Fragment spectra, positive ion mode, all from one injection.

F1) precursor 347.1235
> 347.1228 999 precursor
> 86.0963 474 C5H12N+
> 329.1128 418 C17H17N2O5+ (loss of H2O)
> 211.0862 408 C13H11N2O+
> 311.1020 336 C17H15N2O4+ (loss of 2 H2O)
> 193.0756 205 C13H9N2+
> 301.1172 192 C16H17N2O4+ (loss of CH2O2)
> 293.0917 161 C17H13N2O3+ (loss of 3 H2O)
> 195.0918 155 C13H11N2+
> 239.0809 131 C14H11N2O2+
> 70.0651 118 C4H8N+
> 283.1084 112 C16H15N2O3+ (loss of CH2O2 + H2O)
> 72.0806 111 C4H10N+
> 206.0835 109 C14H10N2+•
> 219.0912 100 C15H11N2+
> 247.0858 91 C16H11N2O+
> 222.0785 82 C14H10N2O+•
> 235.0866 71 C15H11N2O+
> 213.0650 70 C12H9N2O2+
> 199.1802 70
> 221.0707 69 C14H9N2O+
> 265.0961 65 C16H13N2O2+ (loss of CH6O4)
> 223.0864 62 C14H11N2O+
> 87.0996 59
> 275.0807 54 C17H11N2O2+ (loss of H8O4)
> 195.0548 51 C12H7N2O+
> 186.1232 47
> 187.1268 41
> 205.0759 40 C14H9N2+
> 227.1754 39
> 185.0700 36 C11H9N2O+
> 197.0716 35 C12H9N2O+
> 84.0806 34 C5H10N+
> 120.0808 30 C8H10N+
> 207.0909 29 C14H11N2+
> 237.1029 28 C15H13N2O+
ID: Likely formula C17H18N2O6 ([M+H]+, ion C17H19N2O6+). (p = 0.90). It comes off at 214 s.
Candidates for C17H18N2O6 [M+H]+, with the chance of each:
- O=C(O)c1cc2c([nH]c3ccccc32)c(C(O)CC(O)C(O)CO)n1 (in silico) 0.18
- something else 0.82

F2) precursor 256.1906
> 256.1903 999 precursor
> 238.1798 204 C14H24NO2+ (loss of H2O)
> 220.1693 147 C14H22NO+ (loss of 2 H2O)
> 96.0807 38 C6H10N+
> 108.0805 25 C7H10N+
> 69.0699 23 C5H9+
> 94.0650 21 C6H8N+
> 79.0542 20 C6H7+
> 70.0651 20 C4H8N+
> 55.0544 17 C4H7+
> 93.0699 16 C7H9+
> 67.0542 16 C5H7+
> 81.0697 16 C6H9+
> 82.0651 14 C5H8N+
> 122.0963 13 C8H12N+
> 107.0852 13 C8H11+
> 238.1070 11
> 109.0885 10
> 105.0697 9 C8H9+
> 110.0964 9 C7H12N+
> 95.0854 8
> 121.1014 8
> 124.1122 8
> 192.1742 7
> 57.0336 6
> 107.0731 6
> 83.0854 5
> 91.0650 5
> 236.1646 5
ID: Ion formula C14H26NO3+; adduct and structure open. (p = 1.00). It comes off at 211 s.

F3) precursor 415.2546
> 70.0651 999 C4H8N+
> 72.0807 422 C4H10N+
> 415.2546 237 precursor
> 215.1389 157 C10H19N2O3+
> 169.1333 153 C9H17N2O+
> 171.1127 139 C8H15N2O2+
> 199.1073 104 C9H15N2O3+
> 74.0599 103 C3H8NO+
> 86.0963 95 C5H12N+
> 298.1758 93 C14H24N3O4+
> 217.1544 67 C10H21N2O3+
> 314.2065 50 C15H28N3O4+
> 197.1284 47 C10H17N2O2+
> 116.0707 34
> 55.0544 32
> 56.0496 26
> 84.0806 26
> 153.1020 26
> 173.1284 23
> 155.0816 22
> 84.0443 21
> 129.1023 20
> 229.1543 18
> 127.0862 18
> 110.0714 14
> 201.1242 13
> 101.0713 10
> 280.1670 10
ID: Likely formula C19H34N4O6 ([M+H]+, ion C19H35N4O6+). (p = 0.99). It comes off at 215 s.
Candidates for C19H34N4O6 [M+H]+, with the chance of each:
- CC(C)C(NC(=O)C(NC(=O)C1CCCN1C(=O)C(N)C(C)O)C(C)C)C(=O)O (in silico) 0.21
- something else 0.79

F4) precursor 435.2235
> 70.0651 999 C4H8N+
> 215.1388 691 C10H19N2O3+
> 136.0755 236 C8H10NO+
> 193.0970 87 C10H13N2O2+
> 86.0963 59 C5H12N+
> 120.0808 35
> 72.0807 31
> 84.0806 25
> 116.0704 25
> 169.1335 18
> 84.0443 16
> 119.0491 16
> 221.0919 16
> 110.0714 13
> 129.1020 13
> 91.0540 12
> 91.0612 10
ID: Likely formula C21H30N4O6 ([M+H]+, ion C21H31N4O6+). Class: Polypeptides. (p = 1.00). It comes off at 216 s.
Candidates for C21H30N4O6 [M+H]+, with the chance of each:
- CC(C)C(NC(=O)C1CCCN1C(=O)C(Cc1ccc(O)cc1)NC(=O)CN)C(=O)O (in silico) 0.21
- something else 0.79

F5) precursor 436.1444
> 70.0651 999 C4H8N+
> 178.0497 526 C9H8NO3+
> 215.1388 477
> 150.0548 429 C8H8NO2+
> 238.0707 368 C11H12NO5+
> 400.1223 311 C17H22NO10+ (loss of 2 H2O)
> 196.0600 273 C9H10NO4+
> 134.0602 205 C8H8NO+
> 122.0599 194 C7H8NO+
> 136.0756 184 C8H10NO+
> 84.0443 179 C4H6NO+
> 220.0604 171 C11H10NO4+
> 179.0336 171 C9H7O4+
> 86.0963 165 C5H12N+
> 136.0391 158 C7H6NO2+
> 151.0389 155 C8H7O3+
> 216.1421 152
> 358.1122 140 C15H20NO9+ (loss of C2H6O3)
> 106.0650 139 C7H8N+
> 132.0441 136 C8H6NO+
> 107.0490 135 C7H7O+
> 60.0445 128 C2H6NO+
> 182.0450 124 C8H8NO4+
> 418.1333 123 C17H24NO11+ (loss of H2O)
> 298.0928 111 C13H16NO7+
> 280.0820 104
> 340.1020 99 C15H18NO8+ (loss of C2H8O4)
> 85.0283 93 C4H5O2+
> 376.1224 85 C15H22NO10+ (loss of C2H4O2)
> 71.0683 84
> 84.0806 84 C5H10N+
> 72.0806 84 C4H10N+
> 120.0807 84 C8H10N+
> 116.0705 72 C5H10NO2+
> 192.0651 67 C10H10NO3+
> 160.0392 66 C9H6NO2+
ID: Likely formula C17H25NO12 ([M+H]+, ion C17H26NO12+). (p = 0.97). It comes off at 215 s.
Candidates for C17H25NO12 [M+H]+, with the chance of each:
- CC(=O)NC1C(O)CC(O)(C(=O)O)OC1C(OC(C)=O)C(COC(C)=O)OC(C)=O 0.44
- CC(=O)NC1C(OC(C)=O)CC(O)(C(=O)O)OC1C(OC(C)=O)C(O)COC(C)=O 0.12
- CC(=O)NC1C(OC(C)=O)CC(O)(C(=O)O)OC1C(O)C(COC(C)=O)OC(C)=O 0.10
- something else 0.34

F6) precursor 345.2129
> 86.0963 999 C5H12N+
> 72.0807 947 C4H10N+
> 186.1234 701 C8H16N3O2+
> 200.1390 693 C9H18N3O2+
> 141.1020 403 C7H13N2O+
> 214.1179 341 C9H16N3O3+
> 70.0651 226 C4H8N+
> 228.1342 214 C10H18N3O3+
> 155.1178 189 C8H15N2O+
> 127.0861 173 C6H11N2O+
> 87.0551 168 C3H7N2O+
> 169.0971 161 C8H13N2O2+
> 84.0807 136 C5H10N+
> 183.1133 130 C9H15N2O2+
> 98.0235 127 C4H4NO2+
> 69.0698 118 C5H9+
> 116.0704 101 C5H10NO2+
> 189.1233 91 C8H17N2O3+
> 96.0806 90 C6H10N+
> 132.1013 85 C6H14NO2+
> 55.0544 69 C4H7+
> 152.0701 65 C8H10NO2+
> 129.1020 64 C6H13N2O+
> 327.0994 60
> 118.0862 58 C5H12NO2+
> 124.0758 57 C7H10NO+
> 311.1579 56
> 231.1705 52 C11H23N2O3+
> 82.0650 49 C5H8N+
> 98.0963 49 C6H12N+
> 88.0391 49 C3H6NO2+
> 138.0911 43 C8H12NO+
> 115.0502 38
> 110.0237 37
> 142.0865 33
> 166.0864 33
ID: Likely formula C15H28N4O5 ([M+H]+, ion C15H29N4O5+). (p = 0.99). It comes off at 212 s.
Candidates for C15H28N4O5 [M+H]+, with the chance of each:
- Asn-Val-Ile, CCC(C)C(NC(=O)C(NC(=O)C(N)CC(N)=O)C(C)C)C(=O)O 0.11
- Asn-Val-Leu, CC(C)CC(NC(=O)C(NC(=O)C(N)CC(N)=O)C(C)C)C(=O)O 0.05
- something else 0.84

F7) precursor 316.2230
> 86.0963 999 C5H12N+
> 72.0807 382 C4H10N+
> 199.1802 206 C11H23N2O+
> 227.1751 140 C12H23N2O2+ (loss of C3H7NO2)
> 116.0705 135 C5H10NO2+
> 171.1490 118 C9H19N2O+
> 70.0651 104 C4H8N+
> 69.0698 79 C5H9+
> 199.1439 78 C10H19N2O2+
> 173.1283 55 C8H17N2O2+
> 203.1391 50 C9H19N2O3+
> 139.1113 34
> 55.0544 32
> 121.1011 24
> 203.1250 21
> 60.0445 21
> 259.1909 20
> 93.0699 19
> 201.1236 16
> 316.2228 16 precursor
> 81.0698 16
> 79.0540 15
> 204.1315 14
> 179.0340 13
> 217.1544 13
> 84.0807 10
> 87.0554 10
ID: Likely formula C15H29N3O4 ([M+H]+, ion C15H30N3O4+). (p = 0.99). It comes off at 210 s.

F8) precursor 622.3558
> 622.3558 999 precursor
> 120.0806 628 C8H10N+
> 221.1281 468 C12H17N2O2+
> 84.0807 357 C5H10N+
> 86.0963 339 C5H12N+
> 87.0552 213 C3H7N2O+
> 129.1019 194 C6H13N2O+
> 70.0651 177 C4H8N+
> 101.0707 159 C4H9N2O+
> 74.0599 152 C3H8NO+
> 147.1123 143 C6H15N2O2+
> 84.0442 132 C4H6NO+
> 363.1658 125 C17H23N4O5+
> 130.0860 125 C6H12NO2+
> 176.1071 105 C11H14NO+
> 249.1232 101 C13H17N2O3+
> 158.0963 91 C11H12N+
> 72.0808 89 C4H10N+
> 200.1390 84 C9H18N3O2+
> 56.0497 79 C3H6N+
> 374.2400 70 C16H32N5O5+
> 260.1964 63 C12H26N3O3+
> 136.0756 59 C8H10NO+
> 116.0705 48 C5H10NO2+
> 70.0288 45 C3H4NO+
> 102.0545 44 C4H8NO2+
> 110.0715 43 C5H8N3+
> 88.0394 43 C3H6NO2+
> 183.1125 41 C9H15N2O2+
> 177.1021 39 C10H13N2O+
> 91.0655 38
> 262.1194 38
> 141.1023 37 C7H13N2O+
> 58.0653 35 C3H8N+
> 155.1177 35 C8H15N2O+
> 203.1186 34 C12H15N2O+
ID: Likely formula C29H47N7O8 ([M+H]+, ion C29H48N7O8+). (p = 0.99). It comes off at 215 s.
Candidates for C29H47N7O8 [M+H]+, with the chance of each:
- CC(C)CC(NC(=O)C(CC(N)=O)NC(=O)C(Cc1ccccc1)NC(=O)C(N)C(C)O)C(=O)NC(CCCCN)C(=O)O (in silico) 0.08
- CCC(C)C(NC(=O)C(CC(N)=O)NC(=O)C(Cc1ccccc1)NC(=O)C(N)C(C)O)C(=O)NC(CCCCN)C(=O)O (in silico) 0.04
- something else 0.88

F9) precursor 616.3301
> 84.0443 999 C4H6NO+
> 86.0963 639 C5H12N+
> 101.0709 625 C4H9N2O+
> 70.0651 620 C4H8N+
> 72.0807 610 C4H10N+
> 83.0602 538 C4H7N2+
> 110.0712 453 C5H8N3+
> 183.1126 433 C9H15N2O2+
> 182.1286 354 C9H16N3O+
> 616.3277 263 precursor
> 84.0807 250 C5H10N+
> 138.0913 246 C8H12NO+
> 598.3166 233 C26H44N7O9+ (loss of H2O)
> 132.1018 228 C6H14NO2+
> 339.1660 215 C15H23N4O5+
> 200.1390 195 C9H18N3O2+
> 129.0655 170 C5H9N2O2+
> 120.0809 162 C8H10N+
> 258.1082 159 C10H16N3O5+
> 371.1909 148
> 389.2012 146
> 129.1020 129 C6H13N2O+
> 102.0548 128 C4H8NO2+
> 229.1543 122 C11H21N2O3+
> 243.1334 121 C11H19N2O4+
> 228.1337 121 C10H18N3O3+
> 468.2072 117 C20H30N5O8+
> 285.1333 108
> 212.1026 108 C9H14N3O3+
> 155.1177 105 C8H15N2O+
> 211.1071 103 C10H15N2O3+
> 356.1911 100
> 210.1225 98
> 372.1762 92 C16H26N3O7+
> 56.0496 84 C3H6N+
> 197.1287 77 C10H17N2O2+
ID: Likely formula C26H45N7O10 ([M+H]+, ion C26H46N7O10+). (p = 0.96). It comes off at 214 s.

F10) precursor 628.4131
> 628.4130 999 precursor
> 86.0963 553 C5H12N+
> 70.0651 360 C4H8N+
> 253.1654 323 C12H21N4O2+
> 72.0807 99 C4H10N+
> 147.0763 86 C5H11N2O3+
> 112.0868 84 C5H10N3+
> 84.0442 77 C4H6NO+
> 115.0863 68 C5H11N2O+
> 211.1584 68
> 130.0498 61 C5H8NO3+
> 113.0709 59 C5H9N2O+
> 270.1916 55 C12H24N5O2+
> 69.0699 38 C5H9+
> 352.2327 37
> 185.1037 37 C7H13N4O2+
> 95.0604 31 C5H7N2+
> 116.0704 26 C5H10NO2+
> 131.1176 23 C6H15N2O+
> 183.1488 23 C10H19N2O+
> 120.0808 23 C8H10N+
> 169.1333 23 C9H17N2O+
> 102.0548 22
> 97.0760 22
> 194.1168 20
> 341.2662 20
> 260.1598 20
> 129.0656 19
> 84.0807 19
> 83.0601 19
> 611.3868 19
> 110.0713 18
> 500.3527 18
> 71.0490 16
> 138.0661 15
> 370.2447 15
ID: Likely formula C28H53N9O7 ([M+H]+, ion C28H54N9O7+). (p = 0.97). It comes off at 216 s.
Candidates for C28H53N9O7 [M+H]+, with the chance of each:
- CCC(C)C(N)C(=O)NC(CCCNC(=N)N)C(=O)NC(C(=O)NC(C(=O)NC(CCC(N)=O)C(=O)O)C(C)CC)C(C)C (in silico) 0.09
- CCC(C)C(NC(=O)C(NC(=O)C(CCCN=C(N)N)NC(=O)C(N)CC(C)C)C(C)C)C(=O)NC(CCC(N)=O)C(=O)O 0.04
- something else 0.87

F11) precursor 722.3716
> 70.0651 999 C4H8N+
> 722.3713 511 precursor
> 169.0971 183 C8H13N2O2+
> 86.0963 182 C5H12N+
> 141.1022 175 C7H13N2O+
> 74.0599 121 C3H8NO+
> 226.1187 103 C10H16N3O3+
> 609.2893 75
> 129.1018 68 C6H13N2O+
> 84.0806 62 C5H10N+
> 136.0757 57 C8H10NO+
> 211.1435 49 C11H19N2O2+
> 98.0603 49 C5H8NO+
> 183.1492 45 C10H19N2O+
> 309.1558 43 C14H21N4O4+
> 185.0918 35
> 242.1137 34
> 182.0810 34
> 440.2487 33
> 56.0497 33
> 72.0806 29
> 113.0709 29
> 327.1650 28
> 84.0441 26
> 120.0811 24
> 159.0762 22
> 283.1305 22
> 110.0705 20
> 224.1036 19
> 523.2882 19
> 187.1069 18
> 332.6819 18
> 541.3011 17
> 165.0537 17
> 337.7212 17
> 282.1451 16
ID: Likely formula C33H51N7O11 ([M+H]+, ion C33H52N7O11+). (p = 0.91). It comes off at 212 s.
Candidates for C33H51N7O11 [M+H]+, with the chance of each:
- CC(C)CC(N)C(=O)N1CCCC1C(=O)NC(C)C(=O)NCC(=O)NC(C(=O)NC(C(=O)NC(Cc1ccc(O)cc1)C(=O)O)C(C)O)C(C)O (in silico) 0.16
- something else 0.84

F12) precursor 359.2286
> 86.0963 999 C5H12N+
> 72.0807 899 C4H10N+
> 84.0442 581 C4H6NO+
> 83.0602 481 C4H7N2+
> 118.0861 418 C5H12NO2+
> 341.2170 364 C16H29N4O4+ (loss of H2O)
> 70.0650 293 C4H8N+
> 196.1442 288 C10H18N3O+
> 132.1017 249 C6H14NO2+
> 129.0657 230 C5H9N2O2+
> 197.1282 216 C10H17N2O2+
> 183.1127 205 C9H15N2O2+
> 182.1285 202 C9H16N3O+
> 84.0806 158 C5H10N+
> 214.1547 120 C10H20N3O2+
> 138.0912 108 C8H12NO+
> 242.1495 106 C11H20N3O3+
> 143.1178 104 C7H15N2O+
> 189.1229 99 C8H17N2O3+
> 129.1021 95 C6H13N2O+
> 224.1387 92 C11H18N3O2+
> 69.0699 91 C5H9+
> 55.0544 89 C4H7+
> 116.0704 88 C5H10NO2+
> 200.1389 87 C9H18N3O2+
> 101.0710 87 C4H9N2O+
> 210.1236 82 C10H16N3O2+
> 56.0496 75 C3H6N+
> 301.2113 74 C15H29N2O4+ (loss of CH2N2O)
> 171.1127 73 C8H15N2O2+
> 228.1345 73 C10H18N3O3+
> 169.1339 58 C9H17N2O+
> 152.1069 57 C9H14NO+
> 157.1330 55 C8H17N2O+
> 114.0911 49 C6H12NO+
> 155.1177 46 C8H15N2O+
ID: Likely formula C16H30N4O5 ([M+H]+, ion C16H31N4O5+). (p = 0.96). It comes off at 211 s.
Candidates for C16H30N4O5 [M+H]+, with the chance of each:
- Gln-Leu-Val, CC(C)CC(NC(=O)C(N)CCC(N)=O)C(=O)NC(C(=O)O)C(C)C 0.12
- Gln-Ile-Val, CCC(C)C(NC(=O)C(N)CCC(N)=O)C(=O)NC(C(=O)O)C(C)C 0.08
- something else 0.80

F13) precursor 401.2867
> 401.2863 999 precursor
> 70.0651 719 C4H8N+
> 86.0963 676 C5H12N+
> 288.2024 346 C12H26N5O3+
> 175.1189 212 C6H15N4O2+
> 229.1544 164 C11H21N2O3+
> 112.0868 117 C5H10N3+
> 271.1761 108 C12H23N4O3+
> 253.1653 107 C12H21N4O2+
> 116.0706 82 C5H10NO2+
> 72.0807 71 C4H10N+
> 69.0699 70 C5H9+
> 60.0557 56
> 115.0864 51 C5H11N2O+
> 158.0925 50 C6H12N3O2+
> 156.1129 41 C7H14N3O+
> 84.0806 41 C5H10N+
> 270.1915 40 C12H24N5O2+
> 225.1709 30 C11H21N4O+
> 183.1491 29
> 95.0601 28
> 113.0707 27
> 228.1701 26
> 97.0759 22
> 185.1029 21
> 187.1074 21
> 98.0600 20
> 71.0490 19
> 131.1178 19
> 74.0599 18
> 384.2597 18
> 157.1086 17
> 211.1438 16
> 215.1384 16
> 110.0711 16
> 166.1223 15
ID: [M+H]+ of C18H36N6O4: isoleucylleucylarginine, CCC(C)C(N)C(=O)NC(CC(C)C)C(=O)NC(CCCN=C(N)N)C(=O)O, or an isomer much like it. (p = 0.92). It comes off at 217 s.

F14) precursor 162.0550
> 162.0548 999 precursor
> 144.0443 136 C9H6NO+ (loss of H2O)
> 116.0494 127 C8H6N+ (loss of CH2O2)
> 134.0599 118 C8H8NO+ (loss of CO)
> 89.0382 16 C7H5+ (loss of C2H3NO2)
> 106.0651 16 C7H8N+ (loss of C2O2)
> 116.9719 16
> 117.9795 13
> 116.0699 8
> 107.0494 6 C7H7O+ (loss of C2HNO)
> 79.0540 6 C6H7+ (loss of C3HNO2)
> 91.1094 5
> 73.0285 5
> 66.9749 5
ID: Likely formula C9H7NO2 ([M+H]+, ion C9H8NO2+). (p = 0.96). It comes off at 209 s.
Candidates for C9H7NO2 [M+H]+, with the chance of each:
- Quinoline-4,8-diol, Oc1ccnc2c(O)cccc12 0.06
- quinoline-2,6-diol, Oc1ccc2nc(O)ccc2c1 0.05
- 1,5-isoquinolinediol, O=c1[nH]ccc2c(O)cccc12 0.04
- 4,6-Dihydroxyquinoline, O=c1cc[nH]c2ccc(O)cc12 0.04
- something else 0.81

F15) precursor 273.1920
> 273.1920 999 precursor
> 160.1079 452 C6H14N3O2+
> 214.1435 433 C11H20NO3+ (loss of CH5N3)
> 100.0755 277 C5H10NO+
> 86.0963 261 C5H12N+
> 168.1381 242 C10H18NO+
> 112.0757 110 C6H10NO+
> 55.0544 74 C4H7+
> 69.0699 63 C5H9+
> 82.0648 56 C5H8N+
> 101.0594 55 C5H9O2+
> 255.1696 55
> 213.1597 54 C11H21N2O2+ (loss of CH4N2O)
> 132.1015 53 C6H14NO2+
> 139.1118 50 C9H15O+
> 219.1487 44
> 167.1539 34 C10H19N2+
> 256.1650 33 C12H22N3O3+ (loss of NH3)
> 142.0971 30 C6H12N3O+
> 56.0496 29 C3H6N+
> 237.1594 26
> 83.0490 26 C5H7O+
> 182.1547 25 C11H20NO+ (loss of CH5N3O2)
> 81.0698 24 C6H9+
> 80.0493 22 C5H6N+
> 70.0651 21 C4H8N+
> 210.1479 21
> 67.0543 20 C5H7+
> 60.0556 19
> 73.0648 19 C4H9O+
> 194.1179 16
> 72.0807 16
> 97.0647 15
> 121.1017 14
> 118.0857 14
> 211.1451 14
ID: Likely formula C12H24N4O3 ([M+H]+, ion C12H25N4O3+). Class: Carboxylic acids and derivatives. (p = 0.81). It comes off at 220 s.
Candidates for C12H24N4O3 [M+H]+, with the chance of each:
- CCC(C)C(NC(=O)CCCCNC(=N)N)C(=O)O (in silico) 0.14
- CC(C)CC(NC(=O)CCCCNC(=N)N)C(=O)O (in silico) 0.05
- something else 0.81

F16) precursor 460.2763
> 86.0963 999 C5H12N+
> 72.0807 541 C4H10N+
> 143.1178 322 C7H15N2O+
> 171.1127 211 C8H15N2O2+
> 242.1498 206 C11H20N3O3+
> 230.0768 160 C8H12N3O5+
> 246.1442 115 C10H20N3O4+
> 133.0606 100 C4H9N2O3+
> 70.0651 85 C4H8N+
> 88.0391 82 C3H6NO2+
> 187.1438 82 C9H19N2O2+
> 84.0808 74 C5H10N+
> 197.1287 69 C10H17N2O2+
> 74.0600 66 C3H8NO+
> 313.2229 57 C15H29N4O3+
> 341.2171 56 C16H29N4O4+
> 87.0553 52 C3H7N2O+
> 185.0555 51 C7H9N2O4+
> 310.2123 50 C16H28N3O3+
> 215.1392 49 C10H19N2O3+
> 129.1021 41 C6H13N2O+
> 55.0544 41 C4H7+
> 70.0286 40 C3H4NO+
> 84.0442 38
> 143.0450 37
> 329.1437 36
> 231.1699 35
> 343.1580 33
> 141.1019 33
> 213.0507 33
> 110.0711 32
> 101.0710 31
> 202.0828 29
> 219.1335 29
> 272.1596 29
> 56.0497 28
ID: Likely formula C20H37N5O7 ([M+H]+, ion C20H38N5O7+). (p = 0.94). It comes off at 218 s.

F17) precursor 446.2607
> 86.0963 999 C5H12N+
> 129.1021 827 C6H13N2O+
> 72.0807 743 C4H10N+
> 228.1340 585 C10H18N3O3+
> 157.0969 437 C7H13N2O2+
> 70.0651 273 C4H8N+
> 157.1333 211 C8H17N2O+
> 185.1279 172 C9H17N2O2+
> 313.2227 158 C15H29N4O3+
> 341.2179 154 C16H29N4O4+
> 84.0807 126 C5H10N+
> 219.1337 123 C9H19N2O4+
> 84.0444 83 C4H6NO+
> 183.1124 81 C9H15N2O2+
> 201.1236 72 C9H17N2O3+
> 428.2496 70 C19H34N5O6+ (loss of H2O)
> 173.1282 67 C8H17N2O2+
> 272.1591 64
> 60.0446 60 C2H6NO+
> 87.0551 52 C3H7N2O+
> 74.0601 50 C3H8NO+
> 55.0544 49 C4H7+
> 101.0708 47 C4H9N2O+
> 143.1181 46 C7H15N2O+
> 69.0697 45 C5H9+
> 105.0655 42 C3H9N2O2+
> 216.0972 42 C8H14N3O4+
> 240.1344 38
> 290.1713 38
> 200.1387 36
> 171.1124 34
> 56.0495 32
> 329.1808 31
> 159.0769 30
> 120.0811 30
> 214.1176 26
ID: Likely formula C19H35N5O7 ([M+H]+, ion C19H36N5O7+). (p = 0.95). It comes off at 210 s.

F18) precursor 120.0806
> 120.0807 999 precursor
> 103.0541 356 C8H7+ (loss of NH3)
> 93.0699 94 C7H9+ (loss of HCN)
> 95.0487 13
> 65.0385 11
ID: Ion formula C8H10N+; adduct and structure open. Possibly formed in the source. (p = 1.00). It comes off at 218 s.

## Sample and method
Sample origin: Mus musculus
MS platform: Q Exactive
Preparation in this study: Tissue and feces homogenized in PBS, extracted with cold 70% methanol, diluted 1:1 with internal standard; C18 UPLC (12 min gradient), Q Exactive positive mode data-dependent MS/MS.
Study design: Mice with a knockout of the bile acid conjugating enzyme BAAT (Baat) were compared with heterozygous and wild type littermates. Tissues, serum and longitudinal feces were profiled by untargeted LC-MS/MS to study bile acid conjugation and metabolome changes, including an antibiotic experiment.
Material: feces
Extract: 70% methanol
Genotype: heterozygous Baat knockout
Title: BAAT knockout mouse metabolome
MassIVE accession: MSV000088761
